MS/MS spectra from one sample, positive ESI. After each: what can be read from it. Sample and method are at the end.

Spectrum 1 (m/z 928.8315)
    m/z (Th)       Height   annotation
     95.0857          100     C7H11+
     81.0702           94      C6H9+
    605.5519           79  C39H73O4+
    121.1016           69     C9H13+
    629.5547           67  C41H73O4+
    109.1015           62     C8H13+
     83.0856           59     C6H11+
    341.3062           58  C21H41O3+
    607.5713           54
     71.0858           50     C5H11+
     93.0701           49      C7H9+
     67.0545           48      C5H7+
     97.1017           46     C7H13+
    339.2910           45  C21H39O3+
     69.0702           43      C5H9+
    135.1175           40    C10H15+
    107.0859           38     C8H11+
    577.5193           37  C37H69O4+
Call: Composition C59H110NO6+; not identified further. Class: Glycerolipids. Retention 21.4 min. Energy setting: 27.5.

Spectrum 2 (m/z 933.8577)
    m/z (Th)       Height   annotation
    633.5748          100 C36H77N2O6+
    634.5785           89 C40H76NO4+
     95.0858           72     C7H11+
     81.0701           61      C6H9+
    605.5426           58
     83.0857           58     C6H11+
    632.5714           56
     97.1015           47     C7H13+
    606.5470           46 C38H72NO4+
    109.1015           45     C8H13+
    604.5391           35
     69.0702           35      C5H9+
    121.1015           33     C9H13+
    135.1172           32    C10H15+
     67.0545           32      C5H7+
    266.2569           24
     96.0890           23
    265.2529           22   C18H33O+
Call: Composition C58H113N2O6+; not identified further. This ion alone may not settle the call. Retention 21.4 min. Energy setting: 27.5.

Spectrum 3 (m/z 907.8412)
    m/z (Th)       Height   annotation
     95.0858          100     C7H11+
    608.5618           94 C38H74NO4+
    607.5575           93
    606.5530           83
     83.0856           71     C6H11+
     81.0701           70      C6H9+
    634.5757           61 C40H76NO4+
     97.1015           61     C7H13+
    579.5258           61
    109.1016           55     C8H13+
     69.0702           53      C5H9+
    633.5744           51 C36H77N2O6+
     71.0858           48     C5H11+
    605.5464           46 C34H73N2O6+
    580.5281           42 C36H70NO4+
     96.0891           37
    578.5259           36
     67.0545           36      C5H7+
Call: Composition C56H111N2O6+; not identified further. This ion alone may not settle the call. Retention 21.4 min. Energy setting: 27.5.

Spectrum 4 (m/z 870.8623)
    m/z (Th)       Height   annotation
    264.2693          100   C18H34N+
     91.9503           19
    614.6249           12  C42H80NO+
     81.0702           11      C6H9+
     95.0857           11     C7H11+
    614.5185           11
     67.0545           10      C5H7+
     97.1015            8     C7H13+
     69.0700            8      C5H9+
    578.5228            8
    592.5360            7
    121.1016            6     C9H13+
    109.1014            6     C8H13+
     83.0856            6     C6H11+
    392.3899            6  C26H50NO+
     98.9326            6
    566.5208            5
    233.1809            5
Call: Ion C58H112NO3+, likely [M+H]+ of C58H111NO3; structure open. Retention 21.3 min. Energy setting: 27.5.

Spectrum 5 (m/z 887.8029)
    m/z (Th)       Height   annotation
     95.0858          100     C7H11+
     83.0858           80     C6H11+
     81.0701           79      C6H9+
    605.5527           62  C39H73O4+
     97.1015           61     C7H13+
    109.1015           58     C8H13+
    631.5681           57  C41H75O4+
     71.0858           53     C5H11+
     69.0701           49      C5H9+
    577.5217           46  C37H69O4+
     85.1014           43     C6H13+
    111.1169           36     C8H15+
     67.0546           35      C5H7+
    123.1171           35     C9H15+
    121.1019           33     C9H13+
    135.1172           33    C10H15+
    313.2758           25  C19H37O3+
    265.2513           23   C18H33O+
Call: Ion C57H107O6+, likely [M+H]+ of C57H106O6; structure open. Retention 21.3 min. Energy setting: 27.5.

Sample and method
Species: Mus musculus
MS platform: Thermo Q Exactive Orbitrap
Study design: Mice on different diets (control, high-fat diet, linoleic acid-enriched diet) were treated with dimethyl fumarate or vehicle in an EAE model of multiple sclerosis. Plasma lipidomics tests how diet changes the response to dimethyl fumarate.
Medium: linoleic acid-enriched diet
Material: blood plasma
Treatment: vehicle
This injection: sample source: Plasma; chromatography: Reversed phase; Thermo Acclaim C30 (150 x 2.1mm,3um)
Data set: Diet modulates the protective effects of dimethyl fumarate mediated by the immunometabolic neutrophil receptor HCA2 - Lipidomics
